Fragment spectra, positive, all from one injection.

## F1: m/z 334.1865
105.034/390 [C7H5O+]
106.037/26
109.066/22
111.047/21
113.060/25
131.072/27
149.060/999 [C9H9O2+ (loss of C6H19NO5)]
150.062/126
277.139/20
What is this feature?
Composition C15H28NO7+; not identified further. This ion alone may not settle the call. (p = 0.93). Elutes at 4.3 min.

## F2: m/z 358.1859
84.045/763 [C4H6NO+]
91.055/53 [C7H7+]
95.050/94
95.087/63
102.056/365 [C4H8NO2+]
105.033/410 [C7H5O+]
105.071/124 [C8H9+]
109.067/56
119.087/64
123.117/74 [C9H15+]
130.049/999 [C5H8NO3+]
131.053/82
133.102/234 [C10H13+]
147.117/334 [C11H15+]
148.061/516 [C5H10NO4+]
163.077/348
165.127/138 [C11H17O+ (loss of C6H11NO6)]
175.109/66
191.106/72 [C12H15O2+ (loss of C5H13NO5)]
193.121/272
210.150/83 [C12H20NO2+ (loss of C5H8O5)]
248.166/217
Identity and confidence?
Composition C17H28NO7+; not identified further. Likely class: Carboxylic acids and derivatives. (p = 1.00). Elutes at 4.6 min.

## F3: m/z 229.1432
79.056/146
81.071/183 [C6H9+ (loss of C6H12O4)]
91.055/388 [C7H7+ (loss of C5H14O4)]
93.070/189 [C7H9+ (loss of C5H12O4)]
95.049/96 [C6H7O+ (loss of C6H14O3)]
95.086/272 [C7H11+ (loss of C5H10O4)]
105.070/752 [C8H9+ (loss of C4H12O4)]
109.065/133 [C7H9O+ (loss of C5H12O3)]
119.086/300 [C9H11+ (loss of C3H10O4)]
123.079/130
123.117/104 [C9H15+ (loss of C3H6O4)]
131.084/160
133.064/125 [C9H9O+ (loss of C3H12O3)]
133.101/923 [C10H13+ (loss of C2H8O4)]
137.059/290
141.055/105 [C7H9O3+ (loss of C5H12O)]
147.116/999 [C11H15+ (loss of CH6O4)]
151.076/152 [C9H11O2+ (loss of C3H10O2)]
151.111/121 [C10H15O+ (loss of C2H6O3)]
165.128/147 [C11H17O+ (loss of CH2O2 + H2O)]
175.110/143
193.121/118
Identity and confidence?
C12H21O4+; most likely C12H20O4 as [M+H]+. No structure assigned. (p = 0.90). Elutes at 5.2 min.

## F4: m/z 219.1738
79.055/53
105.071/168 [C8H9+ (loss of C7H14O)]
107.087/108
119.086/300 [C9H11+ (loss of C6H12O)]
121.101/172 [C9H13+ (loss of C6H10O)]
129.069/59
131.085/78 [C10H11+ (loss of C5H12O)]
133.101/324 [C10H13+ (loss of C5H10O)]
135.079/55
135.118/55
145.101/126 [C11H13+ (loss of C4H10O)]
147.080/68 [C10H11O+ (loss of C5H12)]
155.084/67
161.095/88 [C11H13O+ (loss of C4H10)]
161.133/238 [C12H17+ (loss of C3H6O)]
173.096/94
175.149/93 [C13H19+ (loss of C2H4O)]
187.112/146
188.119/66
189.126/79
203.142/963 [C14H19O+ (loss of CH4)]
219.174/999 [C15H23O+ (precursor)]
What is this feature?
Composition C15H23O+; not identified further. (p = 1.00). Elutes at 5.3 min.
Candidates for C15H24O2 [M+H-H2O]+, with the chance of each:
3,5-Di-tert-butyl-4-hydroxybenzyl alcohol, CC(C)(C)c1cc(CO)cc(C(C)(C)C)c1O 30%
not listed 70%

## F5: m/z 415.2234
118.065/72 [C8H8N+]
123.043/42
123.082/28
130.065/217 [C9H8N+]
131.003/23
132.081/67 [C9H10N+]
133.102/28
142.065/35 [C10H8N+]
144.080/170 [C10H10N+]
146.060/542 [C9H8NO+]
147.063/35
147.118/30
159.092/360 [C10H11N2+]
160.094/22
170.060/113 [C11H8NO+]
188.070/999 [C11H10NO2+]
189.073/141
193.123/40 [C12H17O2+]
205.095/42
265.135/53
351.205/102
352.210/36
Identity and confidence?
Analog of FA 11:1 amide of tryptophan; mass difference +43.9898, +CO2. That gives C23H30N2O5 ([M+H]+). Reads as a carboxyl group added. Treat the relationship as a lead only. Elutes at 5.7 min.

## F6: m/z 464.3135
84.081/32
95.086/38
98.984/25
142.026/22
155.009/73
292.299/999 [C20H38N+ (loss of C3H9O6P)]
293.183/21
293.303/324
310.310/355 [C20H40NO+ (loss of C3H7O5P)]
311.314/92
390.276/88
446.301/72
447.306/36
464.311/96 [C23H47NO6P+ (precursor)]
Annotation?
C23H47NO6P+; most likely C23H46NO6P as [M+H]+. No structure assigned. Likely class: Glycerophospholipids. (p = 0.98). Elutes at 6.7 min.
Candidates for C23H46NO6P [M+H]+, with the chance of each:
CCCCCC=CCC=CCCCCCCCCNCCOP(=O)(O)OCC(O)CO (in silico) 14%
not listed 86%

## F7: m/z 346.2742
203.143/132 [C14H19O+ (loss of C8H17NO)]
204.145/25
219.174/999 [C15H23O+ (loss of C7H13NO)]
220.178/122
Which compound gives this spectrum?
Composition C22H36NO2+; not identified further. (p = 0.99). Elutes at 7.2 min.

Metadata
Species: Homo sapiens
Mass spectrometer: maXis
Sample: clinical group: preterm infant; method: C18 RP-UHPLC, positive mode, Bruker maXis; material: milk feed
Title: CMI - IPH - The Association Between Milk Feedings in the Preterm Population
